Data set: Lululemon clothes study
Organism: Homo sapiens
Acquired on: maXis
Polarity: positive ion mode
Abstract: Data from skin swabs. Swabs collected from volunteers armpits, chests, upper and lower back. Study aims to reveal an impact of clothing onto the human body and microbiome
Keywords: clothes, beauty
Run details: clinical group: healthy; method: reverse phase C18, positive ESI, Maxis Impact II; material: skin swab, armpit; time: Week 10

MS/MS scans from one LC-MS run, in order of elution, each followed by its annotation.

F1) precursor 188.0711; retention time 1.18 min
ABUNDANT (over 25%): m/z 188.0705 [C11H10NO2+ precursor], 146.0611 [C9H8NO+]
LESS ABUNDANT (5 to 25%): m/z 118.0670 [C8H8N+], 170.0604 [C11H8NO+], 147.0585
LOW ABUNDANCE (up to 5%): m/z 160.0771 [C10H10NO+], 169.1019, 144.0611, 142.0626, 144.0804 [C10H10N+]
Assignment: Ion formula C11H10NO2+; adduct and structure open.

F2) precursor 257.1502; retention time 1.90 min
ABUNDANT (over 25%): m/z 257.1484 [C12H21N2O4+ precursor], 111.0810 [C7H11O+], 130.0508 [C5H8NO3+], 147.0767 [C5H11N2O3+]
LESS ABUNDANT (5 to 25%): m/z 239.1367 [C12H19N2O3+], 129.0665 [C5H9N2O2+], 128.1060 [C7H14NO+], 240.1246 [C12H18NO4+], 101.0707 [C4H9N2O+], 211.1443 [C11H19N2O2+]
Assignment: C12H21N2O4+; most likely C12H20N2O4 as [M+H]+. No structure assigned. Likely class: Carboxylic acids and derivatives.
Structure candidates for C12H20N2O4 [M+H]+, most likely first: N(2)-[(2E)-3-methylhex-2-enoyl]-glutamine, CCCC(C)=CC(=O)NC(CCC(N)=O)C(=O)O: 30%; 5-amino-2-(hept-2-enoylamino)-5-oxopentanoic acid, CCCCC=CC(=O)NC(CCC(N)=O)C(=O)O (in silico): 3%; other: 67%

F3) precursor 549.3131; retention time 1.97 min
ABUNDANT (over 25%): m/z 275.1599 [C12H23N2O5+], 257.1509
LESS ABUNDANT (5 to 25%): m/z 111.0819 [C7H11O+], 147.0771 [C5H11N2O3+], 276.1651, 130.0497 [C5H8NO3+], 258.1520, 101.0722 [C4H9N2O+], 129.0665 [C5H9N2O2+], 173.0540 [C6H9N2O4+]
Assignment: Ion formula C24H45N4O10+; adduct and structure open.

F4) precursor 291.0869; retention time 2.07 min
ABUNDANT (over 25%): m/z 291.0881 [C15H15O6+ precursor], 139.0397 [C7H7O3+], 123.0458 [C7H7O2+], 165.0551 [C9H9O3+]
LESS ABUNDANT (5 to 25%): m/z 207.0642 [C11H11O4+], 161.0594 [C10H9O2+], 124.0484, 119.0520, 151.0370, 140.0435
Assignment: Formula C15H14O6, ion [M+H]+. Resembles epicatechin (c1c(O)cc(O)c2c1OC(c1ccc(O)c(O)c1)C(O)C2) but not peak for peak; possibly an isomer. Ambiguous: 3`,4,4`,5,7-Pentahydroxyflavan (Oc1cc(O)c2c(c1)OC(c1ccc(O)c(O)c1)CC2O) fits too.

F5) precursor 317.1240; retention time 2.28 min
ABUNDANT (over 25%): m/z 209.0815 [C11H13O4+], 281.1033 [C14H17O6+], 197.0809 [C10H13O4+], 227.0919 [C11H15O5+], 251.0931 [C13H15O5+]
LESS ABUNDANT (5 to 25%): m/z 194.0566, 263.0928 [C14H15O5+], 195.0626, 182.0576, 299.1125 [C14H19O7+]
Assignment: Ion formula C14H21O8+; adduct and structure open. May be an in-source fragment.

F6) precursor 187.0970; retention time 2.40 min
ABUNDANT (over 25%): m/z 187.0976 [C9H15O4+ precursor], 123.0809 [C8H11O+], 141.0911 [C8H13O2+]
LESS ABUNDANT (5 to 25%): m/z 169.0856 [C9H13O3+], 163.1150, 95.0871 [C7H11+], 151.0744 [C9H11O2+], 169.0561, 111.0795 [C7H11O+], 81.0776
Assignment: C9H15O4+; most likely C9H14O4 as [M+H]+. No structure assigned.

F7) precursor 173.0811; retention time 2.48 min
ABUNDANT (over 25%): m/z 127.0758 [C7H11O2+], 85.0665 [C5H9O+], 155.0710 [C8H11O3+], 173.0815 [C8H13O4+ precursor], 81.0722, 155.1029, 79.0533 [C6H7+], 91.0535 [C7H7+], 106.0458, 109.0719
Assignment: C8H13O4+; most likely C8H12O4 as [M+H]+. No structure assigned.

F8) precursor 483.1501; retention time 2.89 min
ABUNDANT (over 25%): m/z 181.0502 [C9H9O4+]
LESS ABUNDANT (5 to 25%): m/z 343.1048 [C15H19O9+], 182.0562, 231.0665 [C13H11O4+], 199.0584 [C9H11O5+], 325.0906 [C15H17O8+], 207.0654 [C11H11O4+], 279.0629, 315.1649
LOW ABUNDANCE (up to 5%): m/z 151.0397 [C8H7O3+]
Assignment: C22H27O12+; most likely C22H26O12 as [M+H]+. No structure assigned.
Structure candidates for C22H26O12 [M+H]+, most likely first: 4-Hydroxy-2-methoxyphenol 1-O-(6-O-syringoyl)glucoside, COc1cc(O)ccc1OC1OC(COC(=O)c2cc(OC)c(O)c(OC)c2)C(O)C(O)C1O: 19%; COc1cc(OC2OC(COC(=O)c3cc(OC)c(O)c(OC)c3)C(O)C(O)C2O)ccc1O: 11%; other: 70%

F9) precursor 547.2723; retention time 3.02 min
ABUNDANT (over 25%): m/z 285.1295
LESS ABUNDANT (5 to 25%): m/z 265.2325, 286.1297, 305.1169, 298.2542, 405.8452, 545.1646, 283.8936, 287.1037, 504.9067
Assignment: C24H44NaO12+; most likely C12H22O6 as [2M+Na]+. No structure assigned. This ion alone may not settle the call.

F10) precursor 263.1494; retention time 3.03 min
ABUNDANT (over 25%): m/z 113.0605 [C6H9O2+]
LESS ABUNDANT (5 to 25%): m/z 227.1282 [C12H19O4+], 245.1391 [C12H21O5+], 114.0636, 125.0986
LOW ABUNDANCE (up to 5%): m/z 228.1332, 93.0675, 112.9490, 113.1120, 234.0929
Assignment: C12H23O6+; most likely C12H22O6 as [M+H]+. No structure assigned.
Structure candidates for C12H22O6 [M+H]+, most likely first: C=C(C)C(=O)OCCOCCOCCOCCO: 15%; CC(=O)CCCC(=O)OCCOCCOCCO (in silico): 4%; CC=CC(=O)OCCOCCOCCOCCO: 4%; O=C(OCCOCCOCCOCCO)C1CC1 (in silico): 3%; other: 74%

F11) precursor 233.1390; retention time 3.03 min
ABUNDANT (over 25%): m/z 215.1284 [C11H19O4+], 151.0762 [C9H11O2+], 197.1167 [C11H17O3+], 123.0808 [C8H11O+], 169.0885, 216.1355
LESS ABUNDANT (5 to 25%): m/z 152.0795, 105.0710 [C8H9+], 141.0959, 198.1161
Assignment: C11H21O5+; most likely C11H20O5 as [M+H]+. No structure assigned.

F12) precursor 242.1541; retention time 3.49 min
ABUNDANT (over 25%): m/z 167.0868 [C13H11+]
LESS ABUNDANT (5 to 25%): m/z 165.0701 [C13H9+], 168.0903, 207.1429, 211.0284, 166.0684, 113.1014, 155.1090, 205.0853, 109.1007 [C8H13+]
Assignment: Ion formula C16H20NO+; adduct and structure open. Likely class: Benzene and substituted derivatives.

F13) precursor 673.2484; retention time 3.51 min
ABUNDANT (over 25%): m/z 181.0499 [C9H9O4+], 151.0402 [C8H7O3+], 313.0921 [C14H17O8+], 169.0496 [C8H9O4+]
LESS ABUNDANT (5 to 25%): m/z 343.1042 [C15H19O9+], 182.0556, 327.1566 [C20H23O4+], 199.0592 [C9H11O5+], 295.0792 [C14H15O7+], 137.0576
Assignment: C34H41O14+; most likely C34H40O14 as [M+H]+. No structure assigned.
Structure candidates for C34H40O14 [M+H]+, most likely first: COc1cc(C(=O)OCC2OC(OCC3c4cc(CCCO)cc(OC)c4OC3c3ccc(O)c(OC)c3)C(O)C(O)C2O)ccc1O (in silico): 10%; COc1cc(OC2OC(COC(=O)c3ccc(O)c(OC)c3)C(O)C(O)C2O)cc(C2Oc3c(OC)cc(CCCO)cc3C2CO)c1: 6%; Saccharumoside A, COc1cc(C(=O)OCC2OC(Oc3ccc(C4Oc5c(OC)cc(CCCO)cc5C4CO)cc3OC)C(O)C(O)C2O)ccc1O: 3%; other: 81%

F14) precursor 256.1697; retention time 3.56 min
ABUNDANT (over 25%): m/z 167.0870 [C13H11+], 168.0908
LESS ABUNDANT (5 to 25%): m/z 256.1695 [C17H22NO+ precursor], 166.0760, 165.0652, 127.1115 [C8H15O+], 168.1163, 238.1232, 139.1066, 152.0676
Assignment: Ion formula C17H22NO+; adduct and structure open. Likely class: Benzene and substituted derivatives.

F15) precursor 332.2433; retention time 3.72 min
ABUNDANT (over 25%): m/z 332.2429 [C17H34NO5+ precursor], 85.0296 [C4H5O2+]
LESS ABUNDANT (5 to 25%): m/z 145.0487 [C6H9O4+], 255.1601 [C14H23O4+], 112.0890, 273.1671 [C14H25O5+], 83.0511 [C5H7O+], 86.0356, 325.1624, 153.1253
Assignment: [M+H]+ of CAR 10:0;O, C17H33NO5 (rule-based lipid annotation).

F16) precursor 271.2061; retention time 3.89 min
ABUNDANT (over 25%): m/z 271.2063 [C19H27O+ precursor], 253.1966 [C19H25+]
LESS ABUNDANT (5 to 25%): m/z 159.1181 [C12H15+], 97.0659 [C6H9O+], 161.1346, 213.1665, 197.1341 [C15H17+], 254.2003, 175.1488 [C13H19+], 107.0870 [C8H11+]
Assignment: Ion formula C19H27O+; adduct and structure open.

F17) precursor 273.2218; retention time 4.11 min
ABUNDANT (over 25%): m/z 255.2117 [C19H27+], 273.2210 [C19H29O+ precursor]
LESS ABUNDANT (5 to 25%): m/z 199.1472 [C15H19+], 256.2134, 217.1556, 215.1799 [C16H23+], 137.1122, 162.1368, 244.1246, 118.0723
Assignment: Ion formula C19H29O+; adduct and structure open.
Structure candidates, most likely first: 5a-Androst-3-en-17-one, CC12CCC3C(CCC4C=CCCC43C)C1CCC2=O as [M+H]+: 7%; Androsterone, CC12CCC3C(CCC4CC(O)CCC43C)C1CCC2=O as [M+H-H2O]+: 4%; CC12CCC3C(CC=C4CCCCC43C)C1CCC2=O as [M+H]+: 3%; other: 86%

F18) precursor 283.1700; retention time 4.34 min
ABUNDANT (over 25%): m/z 283.1705 [C19H23O2+ precursor], 107.0500 [C7H7O+]
LESS ABUNDANT (5 to 25%): m/z 189.1281 [C13H17O+], 147.0819 [C10H11O+], 121.0647 [C8H9O+], 239.2185, 265.1583 [C19H21O+], 108.0537, 108.0860, 129.0475
Assignment: Ion formula C19H23O2+; adduct and structure open.

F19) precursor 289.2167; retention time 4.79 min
ABUNDANT (over 25%): m/z 253.1949 [C19H25+], 271.2048 [C19H27O+], 213.1628 [C16H21+]
LESS ABUNDANT (5 to 25%): m/z 106.0865, 254.1985, 289.2145 [C19H29O2+ precursor], 171.1158 [C13H15+], 272.2056, 225.1622 [C17H21+], 133.1017 [C10H13+]
Assignment: C19H29O2+; most likely C19H28O2 as [M+H]+. No structure assigned.
Structure candidates for C19H28O2 [M+H]+, most likely first: Dehydroepiandrosterone, CC12CCC3C(CC=C4CC(O)CCC43C)C1CCC2=O: 13%; other: 87%

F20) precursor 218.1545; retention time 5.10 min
ABUNDANT (over 25%): m/z 218.1543 [C14H20NO+ precursor]
LESS ABUNDANT (5 to 25%): m/z 200.1442 [C14H18N+], 120.0455 [C7H6NO+], 158.0966 [C11H12N+]
LOW ABUNDANCE (up to 5%): m/z 170.0977 [C12H12N+], 171.1061, 156.0806 [C11H10N+], 172.1098, 179.1533, 118.0662 [C8H8N+]
Assignment: C14H20NO+; most likely C14H19NO as [M+H]+. No structure assigned.

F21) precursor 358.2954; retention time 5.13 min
ABUNDANT (over 25%): m/z 358.2951 [C20H40NO4+ precursor]
LESS ABUNDANT (5 to 25%): m/z 85.0289 [C4H5O2+], 299.2230 [C17H31O4+]
LOW ABUNDANCE (up to 5%): m/z 86.0319, 235.0531, 268.2373, 356.1693, 144.0999, 197.1854, 135.0886
Assignment: [M+H]+ of CAR 13:0, C20H39NO4 (rule-based lipid annotation).

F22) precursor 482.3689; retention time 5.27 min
ABUNDANT (over 25%): m/z 482.3701 [C24H52NO8+ precursor], 465.3428 [C24H49O8+], 157.1230 [C9H17O2+], 215.1642 [C12H23O3+], 99.0827, 466.3457
LESS ABUNDANT (5 to 25%): m/z 175.1331 [C9H19O3+], 101.0976 [C6H13O+], 117.0919 [C6H13O2+], 115.0751 [C6H11O2+]
Assignment: C24H52NO8+; most likely C24H48O8 as [M+NH4]+. No structure assigned.
Structure candidates for C24H48O8 [M+NH4]+, most likely first: CCC(C)(C)C(=O)OCCCOCCCOCCCOCCCOCCCOCCCO: 10%; C=CCOCC(C)OCC(C)OCC(C)OCC(C)OCC(C)OCC(C)OCC(C)O (in silico): 9%; other: 81%

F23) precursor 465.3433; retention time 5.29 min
ABUNDANT (over 25%): m/z 157.1232 [C9H17O2+], 99.0816 [C6H11O+]
LESS ABUNDANT (5 to 25%): m/z 215.1645 [C12H23O3+], 465.3422 [C24H49O8+ precursor], 117.0923 [C6H13O2+], 175.1333 [C9H19O3+], 101.0968 [C6H13O+], 115.0767 [C6H11O2+], 158.1257
LOW ABUNDANCE (up to 5%): m/z 233.1751 [C12H25O4+]
Assignment: C24H49O8+; most likely C24H48O8 as [M+H]+. No structure assigned.
Structure candidates for C24H48O8 [M+H]+, most likely first: C=CCOCC(C)OCC(C)OCC(C)OCC(C)OCC(C)OCC(C)OCC(C)O (in silico): 16%; CCC(C)(C)C(=O)OCC(C)OCC(C)OCC(C)OCC(C)OCC(C)OCC(C)O: 3%; other: 81%

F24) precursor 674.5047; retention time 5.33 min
ABUNDANT (over 25%): m/z 117.0900 [C6H13O2+], 674.5041 [C33H72NO12+ precursor], 657.4856 [C33H69O12+], 214.2476, 175.1285, 291.2147 [C15H31O5+], 189.1128 [C9H17O4+], 326.3018 [C20H40NO2+], 407.3026, 227.1311
Assignment: Ion formula C33H72NO12+; adduct and structure open. This ion alone may not settle the call.

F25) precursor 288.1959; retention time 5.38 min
ABUNDANT (over 25%): m/z 242.1916 [C17H24N+], 167.1433 [C11H19O+], 260.2016 [C17H26NO+], 288.1964 [C18H26NO2+ precursor], 200.1457 [C14H18N+]
LESS ABUNDANT (5 to 25%): m/z 168.1454, 218.1537 [C14H20NO+], 184.1127 [C13H14N+], 261.2056, 243.1923
Assignment: Ion formula C18H26NO2+; adduct and structure open.

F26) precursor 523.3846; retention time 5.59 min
ABUNDANT (over 25%): m/z 157.1227 [C9H17O2+], 215.1647 [C12H23O3+], 99.0810 [C6H11O+]
LESS ABUNDANT (5 to 25%): m/z 175.1326 [C9H19O3+], 117.0914 [C6H13O2+], 115.0759 [C6H11O2+], 233.1753 [C12H25O4+], 101.0969 [C6H13O+], 216.1651, 158.1261
Assignment: C27H55O9+; most likely C27H54O9 as [M+H]+. No structure assigned.
Structure candidates for C27H54O9 [M+H]+, most likely first: C=CCOCC(C)OCC(C)OCC(C)OCC(C)OCC(C)OCC(C)OCC(C)OCC(C)O (in silico): 14%; C=CCOC(C)COC(C)COC(C)COC(C)COC(C)COC(C)COC(C)COC(C)CO (in silico): 4%; other: 82%

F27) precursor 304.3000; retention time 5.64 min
ABUNDANT (over 25%): m/z 304.3002 [C21H38N+ precursor]
LESS ABUNDANT (5 to 25%): m/z 212.2372 [C14H30N+], 91.0557 [C7H7+]
LOW ABUNDANCE (up to 5%): m/z 285.1685, 213.2381, 92.0578, 248.8774, 215.1298, 114.0649, 255.2832
Assignment: Ion formula C21H38N+; adduct and structure open. Likely class: Benzene and substituted derivatives.

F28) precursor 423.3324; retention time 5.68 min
ABUNDANT (over 25%): m/z 173.1546 [C10H21O2+], 115.1131 [C7H15O+], 423.3315 [C22H47O7+ precursor], 117.0924 [C6H13O2+], 231.1962 [C13H27O3+]
LESS ABUNDANT (5 to 25%): m/z 116.1156, 175.1321 [C9H19O3+], 174.1576, 101.0964 [C6H13O+], 233.1777
Assignment: C22H47O7+; most likely C22H46O7 as [M+H]+. No structure assigned.
Structure candidates for C22H46O7 [M+H]+, most likely first: CC(C)COC(C)COC(C)COC(C)COC(C)COC(C)COC(C)CO: 23%; CCCCOCC(C)OCC(C)OCC(C)OCC(C)OCC(C)OCC(C)O: 23%; CCCCOC(C)COC(C)COC(C)COC(C)COC(C)COC(C)CO: 15%; other: 39%

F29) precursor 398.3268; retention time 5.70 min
ABUNDANT (over 25%): m/z 398.3258 [C23H44NO4+ precursor]
LESS ABUNDANT (5 to 25%): m/z 379.3047
LOW ABUNDANCE (up to 5%): m/z 85.0291 [C4H5O2+], 380.3128 [C23H42NO3+], 133.0885, 339.2525 [C20H35O4+], 379.2628, 239.1521, 144.1029 [C7H14NO2+], 255.1638
Assignment: Lipid: CAR 16:1 (C23H43NO4, [M+H]+). The chain is known only by its carbons and double bonds.

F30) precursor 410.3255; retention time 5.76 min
ABUNDANT (over 25%): m/z 410.3275 [C24H44NO4+ precursor]
LESS ABUNDANT (5 to 25%): m/z 351.2542 [C21H35O4+], 352.2608, 96.0885, 85.0296 [C4H5O2+], 183.1022 [C10H15O3+], 247.2115, 115.0708, 292.1019, 349.2166
Assignment: Lipid: CAR 17:2 (C24H43NO4, [M+H]+).

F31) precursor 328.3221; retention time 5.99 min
ABUNDANT (over 25%): m/z 310.3088 [C20H40NO+]
LESS ABUNDANT (5 to 25%): m/z 328.3210 [C20H42NO2+ precursor], 280.2992 [C19H38N+], 311.3121, 326.3121, 183.0493, 312.3163, 97.1101, 292.3026 [C20H38N+], 149.0996
Assignment: Ion formula C20H42NO2+; adduct and structure open.

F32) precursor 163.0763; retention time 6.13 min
ABUNDANT (over 25%): m/z 163.0760 [C10H11O2+ precursor], 105.0340 [C7H5O+]
LESS ABUNDANT (5 to 25%): m/z 106.0416, 117.9621
LOW ABUNDANCE (up to 5%): m/z 105.0596
Assignment: Ion formula C10H11O2+; adduct and structure open.
Structure candidates for C10H10O2 [M+H]+, most likely first: Benzoylacetone, CC(=O)CC(=O)c1ccccc1: 41%; Allyl benzoate, C=CCOC(=O)c1ccccc1: 18%; other: 41%

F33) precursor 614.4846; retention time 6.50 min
ABUNDANT (over 25%): m/z 614.4846 [C31H68NO10+ precursor], 173.1555 [C10H21O2+]
LESS ABUNDANT (5 to 25%): m/z 597.4568 [C31H65O10+], 231.1969 [C13H27O3+], 115.1134 [C7H15O+], 598.4611, 117.0906 [C6H13O2+], 174.1578, 175.1345 [C9H19O3+]
LOW ABUNDANCE (up to 5%): m/z 291.2202
Assignment: C31H68NO10+; most likely C31H64O10 as [M+NH4]+. No structure assigned.
Structure candidates for C31H64O10 [M+NH4]+, most likely first: CCCCOCC(C)OCC(C)OCC(C)OCC(C)OCC(C)OCC(C)OCC(C)OCC(C)OCC(C)O: 23%; CCCCOC(C)COC(C)COC(C)COC(C)COC(C)COC(C)COC(C)COC(C)COC(C)CO: 15%; COCCOCC(C)OCC(C)OCC(C)OCC(C)OCC(C)OCC(C)OCC(C)OCC(C)OCC(C)C: 4%; other: 58%

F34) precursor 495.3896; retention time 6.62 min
ABUNDANT (over 25%): m/z 495.3890 [C26H55O8+ precursor], 133.0872 [C6H13O3+], 177.1120 [C8H17O4+], 327.2030 [C14H31O8+], 301.2730 [C18H37O3+], 89.0605 [C4H9O2+]
LESS ABUNDANT (5 to 25%): m/z 257.2505 [C16H33O2+], 213.2223 [C14H29O+], 407.3356 [C22H47O6+], 239.1493 [C10H23O6+]
Assignment: C26H55O8+; most likely C26H54O8 as [M+H]+. No structure assigned. Likely class: Organooxygen compounds.
Structure candidates for C26H54O8 [M+H]+, most likely first: Dodecylheptaglycol, CCCCCCCCCCCCOCCOCCOCCOCCOCCOCCOCCO: 48%; other: 52%

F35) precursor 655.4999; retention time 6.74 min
ABUNDANT (over 25%): m/z 173.1539 [C10H21O2+], 115.1125 [C7H15O+], 231.1954 [C13H27O3+]
LESS ABUNDANT (5 to 25%): m/z 655.4957 [C34H71O11+ precursor], 174.1573, 175.1344 [C9H19O3+], 117.0917 [C6H13O2+], 101.0963 [C6H13O+], 289.2369 [C16H33O4+], 191.1655 [C10H23O3+]
Assignment: C34H71O11+; most likely C34H70O11 as [M+H]+. No structure assigned.
Structure candidates for C34H70O11 [M+H]+, most likely first: CCCCOC(C)COC(C)COC(C)COC(C)COC(C)COC(C)COC(C)COC(C)COC(C)COC(C)CO: 23%; CCCCOCC(C)OCC(C)OCC(C)OCC(C)OCC(C)OCC(C)OCC(C)OCC(C)OCC(C)OCC(C)O (in silico): 8%; other: 69%

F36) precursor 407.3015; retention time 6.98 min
ABUNDANT (over 25%): m/z 117.0923 [C6H13O2+], 175.1336 [C9H19O3+], 99.0814 [C6H11O+], 115.0759 [C6H11O2+], 233.1752 [C12H25O4+], 157.1227 [C9H17O2+]
LESS ABUNDANT (5 to 25%): m/z 234.1797, 291.2167 [C15H31O5+], 81.0690 [C6H9+], 251.1859 [C12H27O5+]
Assignment: Ion formula C21H43O7+; adduct and structure open.
Structure candidates, most likely first: PPG (7), CC(O)COC(C)COC(C)COC(C)COC(C)COC(C)COC(C)CO as [M+H-H2O]+: 7%; C=CCOCC(C)OCC(C)OCC(C)OCC(C)OCC(C)OCC(C)O as [M+H]+: 3%; other: 90%

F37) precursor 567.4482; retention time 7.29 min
ABUNDANT (over 25%): m/z 567.4487 [C30H63O9+ precursor], 133.0876 [C6H13O3+], 177.1133 [C8H17O4+], 371.2291 [C16H35O9+], 89.0606 [C4H9O2+]
LESS ABUNDANT (5 to 25%): m/z 285.2793 [C18H37O2+], 221.1398 [C10H21O5+], 329.3049 [C20H41O3+], 353.2184 [C16H33O8+], 197.2277 [C14H29+]
Assignment: C30H63O9+; most likely C30H62O9 as [M+H]+. No structure assigned.
Structure candidates for C30H62O9 [M+H]+, most likely first: CCCCCCCCCCCCCCOCCOCCOCCOCCOCCOCCOCCOCCO: 49%; other: 51%

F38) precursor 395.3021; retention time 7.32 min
ABUNDANT (over 25%): m/z 117.0922 [C6H13O2+], 175.1336 [C9H19O3+], 115.1129 [C7H15O+], 173.1549 [C10H21O2+], 233.1752 [C12H25O4+]
LESS ABUNDANT (5 to 25%): m/z 101.0966 [C6H13O+], 176.1371, 291.2195 [C15H31O5+], 115.0766 [C6H11O2+], 116.1149
Assignment: C20H43O7+; most likely C20H42O7 as [M+H]+. No structure assigned.
Structure candidates for C20H42O7 [M+H]+, most likely first: CCOCC(C)OCC(C)OCC(C)OCC(C)OCC(C)OCC(C)O: 30%; CCOC(C)COC(C)COC(C)COC(C)COC(C)COC(C)CO: 30%; other: 40%
